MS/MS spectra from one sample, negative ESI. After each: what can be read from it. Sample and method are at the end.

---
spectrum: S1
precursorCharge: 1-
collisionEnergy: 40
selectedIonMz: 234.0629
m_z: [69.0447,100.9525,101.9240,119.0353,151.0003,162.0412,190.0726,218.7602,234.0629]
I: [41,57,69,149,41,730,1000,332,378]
ann: ["C3H5N2-",null,null,"C5H3N4-",null,"C6H4N5O- (loss of C3H4O2)","C8H8N5O- (loss of CO2)",null,"C9H8N5O3- (precursor)"]
-> Ion C9H8N5O3-, likely [M-H]- of C9H9N5O3; structure open. Likely class: Pteridines and derivatives. Retention time: 312 s.

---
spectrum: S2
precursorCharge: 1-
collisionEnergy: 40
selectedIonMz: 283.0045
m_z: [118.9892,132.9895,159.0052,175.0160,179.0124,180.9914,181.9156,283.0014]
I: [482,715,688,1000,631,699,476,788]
ann: [null,"C5F3O-","C4H3F4O2-","C5H4F5O-","C4H4F5O2-",null,null,"C7H5F6O5- (precursor)"]
-> Composition C7H5F6O5-; not identified further. This ion alone may not settle the call. Retention time: 312 s.

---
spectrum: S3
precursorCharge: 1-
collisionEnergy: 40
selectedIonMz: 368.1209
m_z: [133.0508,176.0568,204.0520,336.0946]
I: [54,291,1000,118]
ann: [null,null,null,"C13H14N5O6- (loss of CH4O)"]
-> Ion C14H18N5O7-, likely [M-H]- of C14H19N5O7; structure open. Likely class: Purine nucleosides. Retention time: 311 s.
Structure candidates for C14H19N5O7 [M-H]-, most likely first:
  N2-(1-Methoxycarbonylethyl)guanosine, COC(=O)C(C)Nc1nc2c(ncn2C2OC(CO)C(O)C2O)c(=O)[nH]1 (46%)
  none of these (54%)

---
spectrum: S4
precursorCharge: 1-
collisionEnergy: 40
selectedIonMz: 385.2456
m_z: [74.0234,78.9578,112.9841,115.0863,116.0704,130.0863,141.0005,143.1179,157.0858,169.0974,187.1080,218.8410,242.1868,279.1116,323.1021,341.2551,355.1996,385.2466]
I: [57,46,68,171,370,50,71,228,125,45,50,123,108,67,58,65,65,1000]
ann: ["C2H4NO2-",null,null,"C5H11N2O-","C5H10NO2-","C6H12NO2-",null,"C7H15N2O-","C8H13O3-","C8H13N2O2-","C8H15N2O3-",null,null,null,null,"C17H33N4O3- (loss of CO2)","C16H27N4O5- (loss of C2H6)","C18H33N4O5- (precursor)"]
-> Ion C18H33N4O5-, likely [M-H]- of C18H34N4O5; structure open. Likely class: Polypeptides. Retention time: 326 s.

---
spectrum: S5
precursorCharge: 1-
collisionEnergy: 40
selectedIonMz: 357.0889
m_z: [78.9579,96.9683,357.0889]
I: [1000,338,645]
ann: ["O3P-","H2O4P-","C11H22N2O7PS- (precursor)"]
-> Composition C11H22N2O7PS-; not identified further. Retention time: 319 s.

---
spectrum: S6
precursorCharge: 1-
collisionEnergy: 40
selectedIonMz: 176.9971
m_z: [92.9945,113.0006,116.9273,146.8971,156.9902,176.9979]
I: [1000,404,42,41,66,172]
ann: ["C3F3- (loss of CH2F2O2)","C3HF4- (loss of CHFO2)",null,null,"C4HF4O2- (loss of HF)","C4H2F5O2- (precursor)"]
-> Composition C4H2F5O2-; not identified further. Retention time: 308 s.

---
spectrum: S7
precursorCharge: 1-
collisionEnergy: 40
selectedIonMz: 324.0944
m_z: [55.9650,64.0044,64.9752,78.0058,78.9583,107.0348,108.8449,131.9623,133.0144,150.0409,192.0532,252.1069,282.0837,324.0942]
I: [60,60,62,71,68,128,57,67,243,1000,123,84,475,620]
ann: [null,null,null,null,null,null,null,null,null,null,null,"C10H14N5O3- (loss of C2O3)","C10H12N5O5- (loss of C2H2O)","C12H14N5O6- (precursor)"]
-> Ion C12H14N5O6-, likely [M-H]- of C12H15N5O6; structure open. Likely class: Purine nucleosides. Retention time: 307 s.
Structure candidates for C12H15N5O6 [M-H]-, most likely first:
  CC(=O)NC1=NC(=O)C2N=CN(C3OC(CO)C(O)C3O)C2=N1 (24%)
  CC(=O)OCC1OC(n2cnc3c(=O)[nH]c(N)nc32)C(O)C1O (4%)
  none of these (72%)

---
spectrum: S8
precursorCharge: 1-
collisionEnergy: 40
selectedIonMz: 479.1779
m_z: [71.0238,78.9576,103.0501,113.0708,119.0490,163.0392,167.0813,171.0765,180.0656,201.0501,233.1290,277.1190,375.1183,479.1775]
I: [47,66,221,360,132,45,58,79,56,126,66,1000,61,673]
ann: ["C2H3N2O-",null,"C3H7N2O2-","C5H9N2O-","C8H7O-","C9H7O3-","C8H11N2O2-","C7H11N2O3-","C9H10NO3-","C7H9N2O5-","C13H17N2O2-",null,"C18H19N2O7-","C21H27N4O9- (precursor)"]
-> Ion C21H27N4O9-, likely [M-H]- of C21H28N4O9; structure open. Retention time: 307 s.
Structure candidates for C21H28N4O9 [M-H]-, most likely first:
  NC(CO)C(=O)NC(CC(=O)O)C(=O)N1CCCC1C(=O)NC(Cc1ccc(O)cc1)C(=O)O (in silico) (17%)
  none of these (83%)

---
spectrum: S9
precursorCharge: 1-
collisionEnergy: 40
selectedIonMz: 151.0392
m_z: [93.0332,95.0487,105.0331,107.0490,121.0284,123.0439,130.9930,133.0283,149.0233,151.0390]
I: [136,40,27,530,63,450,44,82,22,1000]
ann: ["C6H5O- (loss of C2H2O2)","C6H7O- (loss of C2O2)","C7H5O- (loss of CH2O2)","C7H7O- (loss of CO2)","C7H5O2- (loss of CH2O)","C7H7O2- (loss of CO)",null,"C8H5O2- (loss of H2O)",null,"C8H7O3- (precursor)"]
-> Composition C8H7O3-; not identified further. Retention time: 315 s.

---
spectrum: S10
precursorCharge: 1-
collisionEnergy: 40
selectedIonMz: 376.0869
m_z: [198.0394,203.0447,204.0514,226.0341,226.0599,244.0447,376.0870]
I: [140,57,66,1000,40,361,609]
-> Ion C13H15N5NaO7-, likely [M+Na-2H]- of C13H17N5O7; structure open. Likely class: Purine nucleosides. This ion alone may not settle the call. Retention time: 305 s.

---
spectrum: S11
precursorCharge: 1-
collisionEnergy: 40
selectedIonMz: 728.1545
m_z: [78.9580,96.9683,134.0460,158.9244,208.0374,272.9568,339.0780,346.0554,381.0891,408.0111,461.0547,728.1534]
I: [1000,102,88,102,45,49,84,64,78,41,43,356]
ann: ["O3P-","H2O4P-",null,null,null,null,null,null,null,null,null,"C23H36N7O14P2S- (precursor)"]
-> Ion C23H36N7O14P2S-, likely [M-H]- of C23H37N7O14P2S; structure open. Likely class: Fatty Acyls. Retention time: 311 s.
Structure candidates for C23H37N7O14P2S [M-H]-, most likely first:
  3'-dephospho-acetyl-coenzyme A, CC(=O)SCCNC(=O)CCNC(=O)C(O)C(C)(C)COP(=O)(O)OP(=O)(O)OCC1OC(n2cnc3c(N)ncnc32)C(O)C1O (43%)
  none of these (57%)

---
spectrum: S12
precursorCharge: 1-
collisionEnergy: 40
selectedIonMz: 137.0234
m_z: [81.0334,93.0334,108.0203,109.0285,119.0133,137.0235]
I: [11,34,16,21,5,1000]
ann: ["C5H5O- (loss of C2O2)","C6H5O- (loss of CO2)",null,"C6H5O2- (loss of CO)",null,"C7H5O3- (precursor)"]
-> Composition C7H5O3-; not identified further. Likely class: Organooxygen compounds. Retention time: 320 s.

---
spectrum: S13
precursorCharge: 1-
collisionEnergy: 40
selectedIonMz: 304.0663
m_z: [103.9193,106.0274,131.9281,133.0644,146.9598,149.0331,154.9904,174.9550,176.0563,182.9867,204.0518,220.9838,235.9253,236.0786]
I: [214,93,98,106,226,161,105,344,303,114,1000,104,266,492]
ann: [null,null,null,null,null,null,null,null,null,null,"C8H6N5O2-",null,null,"C9H10N5O3- (loss of CHNaO2)"]
-> Composition C10H11N5NaO5-; not identified further. Likely class: Purine nucleosides. This ion alone may not settle the call. Retention time: 315 s.

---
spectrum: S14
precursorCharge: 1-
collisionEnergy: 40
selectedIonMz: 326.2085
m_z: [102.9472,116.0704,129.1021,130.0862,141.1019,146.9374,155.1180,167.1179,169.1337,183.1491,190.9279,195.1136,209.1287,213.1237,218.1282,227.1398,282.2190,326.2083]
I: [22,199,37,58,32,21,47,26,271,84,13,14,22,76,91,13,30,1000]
ann: [null,"C5H10NO2-","C6H13N2O-","C6H12NO2-","C7H13N2O-",null,"C8H15N2O-","C9H15N2O-","C9H17N2O-","C10H19N2O-",null,"C10H15N2O2-","C11H17N2O2-","C10H17N2O3-",null,"C11H19N2O3- (loss of C5H9NO)","C15H28N3O2- (loss of CO2)","C16H28N3O4- (precursor)"]
-> Composition C16H28N3O4-; not identified further. Retention time: 325 s.

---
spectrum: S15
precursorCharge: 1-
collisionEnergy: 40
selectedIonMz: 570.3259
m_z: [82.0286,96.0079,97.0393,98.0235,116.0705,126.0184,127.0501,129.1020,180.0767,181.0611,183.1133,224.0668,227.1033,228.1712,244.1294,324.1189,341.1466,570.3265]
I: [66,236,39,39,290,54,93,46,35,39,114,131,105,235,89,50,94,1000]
ann: ["C4H4NO-","C4H2NO2-","C4H5N2O-","C4H4NO2-","C5H10NO2-","C5H4NO3-","C5H7N2O2-","C6H13N2O-","C8H10N3O2-","C8H9N2O3-","C9H15N2O2-",null,null,"C11H22N3O2-",null,"C14H18N3O6-","C14H21N4O6-","C25H44N7O8- (precursor)"]
-> Composition C25H44N7O8-; not identified further. Likely class: Carboxylic acids and derivatives. Retention time: 319 s.

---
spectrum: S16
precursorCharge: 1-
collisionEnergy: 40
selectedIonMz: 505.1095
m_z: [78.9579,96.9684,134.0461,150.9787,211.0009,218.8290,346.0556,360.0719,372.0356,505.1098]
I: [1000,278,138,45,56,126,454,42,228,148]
ann: ["O3P-","H2O4P-",null,null,null,null,null,null,null,"C16H22N6O11P- (precursor)"]
-> Ion C16H22N6O11P-, likely [M-H]- of C16H23N6O11P; structure open. Likely class: Purine nucleotides. Retention time: 313 s.
Structure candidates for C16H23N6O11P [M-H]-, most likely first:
  COC(=O)C(NC(=O)Nc1ncnc2c1ncn2C1OC(COP(=O)(O)O)C(O)C1O)C(C)O (in silico) (15%)
  none of these (85%)

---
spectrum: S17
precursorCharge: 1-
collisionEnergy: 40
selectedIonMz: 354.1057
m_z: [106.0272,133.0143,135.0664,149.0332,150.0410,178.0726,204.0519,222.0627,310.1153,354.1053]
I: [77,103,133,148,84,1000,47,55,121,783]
ann: [null,null,null,null,null,"C7H8N5O-",null,"C8H8N5O3-","C12H16N5O5- (loss of CO2)","C13H16N5O7- (precursor)"]
-> Ion C13H16N5O7-, likely [M-H]- of C13H17N5O7; structure open. Likely class: Purine nucleosides. Retention time: 306 s.
Structure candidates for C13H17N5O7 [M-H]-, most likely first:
  CC(Nc1nc(O)c2ncn(C3OC(CO)C(O)C3O)c2n1)C(=O)O (17%)
  CC(C(=O)O)C12N=CN(C3OC(CO)C(O)C3O)C1=NC(=N)NC2=O (3%)
  none of these (80%)

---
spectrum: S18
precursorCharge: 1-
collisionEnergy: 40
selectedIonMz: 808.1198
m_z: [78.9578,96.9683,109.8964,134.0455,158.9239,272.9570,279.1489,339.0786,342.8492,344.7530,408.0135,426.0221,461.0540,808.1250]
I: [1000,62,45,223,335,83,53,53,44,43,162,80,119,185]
ann: ["O3P-","H2O4P-",null,null,null,null,null,null,null,null,null,null,null,null]
-> [M-H]- of C23H38N7O17P3S: Acetyl-CoA, CC(=O)SCCNC(=O)CCNC(=O)C(O)C(C)(C)COP(=O)(O)OP(=O)(O)OCC1OC(n2cnc3c(N)ncnc32)C(O)C1OP(=O)(O)O, or an isomer much like it. Likely class: Fatty Acyls. Retention time: 310 s.
Structure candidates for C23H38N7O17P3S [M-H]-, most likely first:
  Acetyl-CoA, CC(=O)SCCNC(=O)CCNC(=O)C(O)C(C)(C)COP(=O)(O)OP(=O)(O)OCC1OC(n2cnc3c(N)ncnc32)C(O)C1OP(=O)(O)O (28%)
  CC(C)(COP(=O)(O)OP(=O)(O)OCC1OC(n2cnc3c(N)ncnc32)C(O)C1OP(=O)(O)O)C(O)C(=O)NCCC(=O)NCCSCC=O (4%)
  CC(=O)SCCNC(=O)CCNC(=O)C(O)C(C)(C)COP(=O)(O)OP(=O)(O)OCC1OC(n2cnc3c(N)ncnc32)C(OP(=O)(O)O)C1O (3%)
  none of these (65%)

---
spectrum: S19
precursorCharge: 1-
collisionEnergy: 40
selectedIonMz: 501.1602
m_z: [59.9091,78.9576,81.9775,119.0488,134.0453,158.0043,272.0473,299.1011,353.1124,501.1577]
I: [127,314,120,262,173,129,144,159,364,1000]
ann: [null,null,null,null,"C4H8NO4-",null,null,null,null,"C21H26N4NaO9- (precursor)"]
-> Ion C21H26N4NaO9-, likely [M+Na-2H]- of C21H28N4O9; structure open. This ion alone may not settle the call. Retention time: 308 s.

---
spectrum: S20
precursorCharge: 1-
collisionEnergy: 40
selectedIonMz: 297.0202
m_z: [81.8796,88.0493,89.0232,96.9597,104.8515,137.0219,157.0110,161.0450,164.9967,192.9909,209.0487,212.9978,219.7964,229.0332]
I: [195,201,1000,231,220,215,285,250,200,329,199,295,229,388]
ann: [null,null,"C3H5O3-",null,null,null,null,null,null,null,null,null,null,null]
-> Composition C8H7F6O5-; not identified further. This ion alone may not settle the call. Retention time: 313 s.

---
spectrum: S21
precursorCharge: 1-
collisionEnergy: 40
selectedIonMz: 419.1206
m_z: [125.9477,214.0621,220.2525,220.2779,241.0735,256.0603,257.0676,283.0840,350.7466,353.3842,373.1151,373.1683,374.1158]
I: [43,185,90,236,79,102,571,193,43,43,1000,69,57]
ann: [null,null,null,null,null,"C14H10NO4-","C12H9N4O3-","C14H11N4O3-",null,null,"C17H17N4O6- (loss of CH2O2)",null,null]
-> Composition C18H19N4O8-; not identified further. This ion alone may not settle the call. Retention time: 326 s.

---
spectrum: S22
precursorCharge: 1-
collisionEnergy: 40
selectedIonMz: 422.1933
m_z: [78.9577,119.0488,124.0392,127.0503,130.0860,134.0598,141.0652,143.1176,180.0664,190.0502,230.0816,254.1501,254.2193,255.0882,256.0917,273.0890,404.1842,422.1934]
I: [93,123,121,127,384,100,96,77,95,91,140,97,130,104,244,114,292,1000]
ann: [null,"C8H7O-","C6H6NO2-","C5H7N2O2-","C6H12NO2-","C8H8NO-","C6H9N2O2-","C7H15N2O-","C9H10NO3-","C10H8NO3-","C13H12NO3-",null,null,null,"C10H14N3O5-",null,"C20H26N3O6- (loss of H2O)","C20H28N3O7- (precursor)"]
-> Ion C20H28N3O7-, likely [M-H]- of C20H29N3O7; structure open. Likely class: Polypeptides. Retention time: 325 s.

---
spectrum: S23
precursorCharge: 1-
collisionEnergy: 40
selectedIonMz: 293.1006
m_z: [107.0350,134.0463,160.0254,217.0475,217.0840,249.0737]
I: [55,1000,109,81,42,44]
ann: [null,null,null,"C8H5N6O2- (loss of C3H8O2)","C9H9N6O- (loss of C2H4O3)","C9H9N6O3- (loss of C2H4O)"]
-> Ion C11H13N6O4-, likely [M-H]- of C11H14N6O4; structure open. Likely class: Carboxylic acids and derivatives. Retention time: 322 s.
Structure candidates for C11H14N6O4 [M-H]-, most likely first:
  COC(=O)C(NC(=O)Nc1ncnc2nc[nH]c12)C(C)O (in silico) (22%)
  none of these (78%)

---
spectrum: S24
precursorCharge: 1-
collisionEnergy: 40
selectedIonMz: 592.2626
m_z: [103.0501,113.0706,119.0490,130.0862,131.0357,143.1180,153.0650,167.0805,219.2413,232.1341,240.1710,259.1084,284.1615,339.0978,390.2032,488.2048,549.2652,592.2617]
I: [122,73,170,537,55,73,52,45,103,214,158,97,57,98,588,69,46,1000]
ann: ["C3H7N2O2-","C5H9N2O-","C8H7O-","C6H12NO2-",null,"C7H15N2O-","C7H9N2O2-","C8H11N2O2-",null,"C14H18NO2-","C12H22N3O2-",null,null,"C18H15N2O5-",null,"C24H30N3O8-",null,"C27H38N5O10- (precursor)"]
-> Ion C27H38N5O10-, likely [M-H]- of C27H39N5O10; structure open. Likely class: Polypeptides. Retention time: 326 s.

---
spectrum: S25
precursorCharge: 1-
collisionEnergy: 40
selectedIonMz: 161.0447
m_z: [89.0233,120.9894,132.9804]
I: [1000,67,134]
ann: ["C3H5O3- (loss of C3H4O2)",null,null]
-> Composition C6H9O5-; not identified further. Retention time: 313 s.

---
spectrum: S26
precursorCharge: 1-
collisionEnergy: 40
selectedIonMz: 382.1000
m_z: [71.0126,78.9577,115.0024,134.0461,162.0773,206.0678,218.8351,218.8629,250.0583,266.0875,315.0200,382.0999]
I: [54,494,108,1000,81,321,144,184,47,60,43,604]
ann: ["C3H3O2-",null,"C4H3O4-",null,null,"C8H8N5O2-",null,null,"C9H8N5O4-",null,null,"C14H16N5O8- (precursor)"]
-> Composition C14H16N5O8-; not identified further. Retention time: 307 s.

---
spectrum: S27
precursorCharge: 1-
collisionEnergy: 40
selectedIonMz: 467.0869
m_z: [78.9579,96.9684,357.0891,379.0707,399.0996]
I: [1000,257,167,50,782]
ann: ["O3P-","H2O4P-",null,null,null]
-> Ion C14H25N2NaO10PS-, likely [M-H+HCOONa]- of C13H25N2O8PS; structure open. Likely class: Carboxylic acids and derivatives. This ion alone may not settle the call. Retention time: 319 s.

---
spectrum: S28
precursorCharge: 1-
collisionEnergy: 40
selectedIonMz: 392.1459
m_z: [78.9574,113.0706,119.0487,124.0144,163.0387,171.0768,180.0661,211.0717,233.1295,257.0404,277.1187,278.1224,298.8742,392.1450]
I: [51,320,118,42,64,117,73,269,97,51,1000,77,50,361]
ann: [null,"C5H9N2O-","C8H7O-","C4H2N3O2-","C9H7O3-","C7H11N2O3-","C9H10NO3-","C9H11N2O4-","C13H17N2O2-","C9H9N2O7-","C14H17N2O4-",null,null,"C18H22N3O7- (precursor)"]
-> Ion C18H22N3O7-, likely [M-H]- of C18H23N3O7; structure open. Retention time: 305 s.
Structure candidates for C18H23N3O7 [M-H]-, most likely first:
  Asp-Pro-Tyr, NC(CC(=O)O)C(=O)N1CCCC1C(=O)NC(Cc1ccc(O)cc1)C(=O)O (44%)
  none of these (56%)

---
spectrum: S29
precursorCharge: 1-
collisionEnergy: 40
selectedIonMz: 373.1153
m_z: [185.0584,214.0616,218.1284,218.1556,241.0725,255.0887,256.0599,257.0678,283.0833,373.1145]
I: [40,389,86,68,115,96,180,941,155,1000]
ann: ["C12H9O2-","C11H8N3O2-",null,null,"C12H9N4O2-","C13H11N4O2-","C14H10NO4-","C12H9N4O3-","C14H11N4O3- (loss of C3H6O3)","C17H17N4O6- (precursor)"]
-> Ion C17H17N4O6-, likely [M-H]- of C17H18N4O6; structure open. Retention time: 327 s.

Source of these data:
Species: Edwardsiella tarda
Instrument: Agilent 6470A
Material: Bacterial cells
Medium: M9 minimal medium
Treatment: exogenous L-arginine
Strain: ATCC 15947
Time: 5 h
Sample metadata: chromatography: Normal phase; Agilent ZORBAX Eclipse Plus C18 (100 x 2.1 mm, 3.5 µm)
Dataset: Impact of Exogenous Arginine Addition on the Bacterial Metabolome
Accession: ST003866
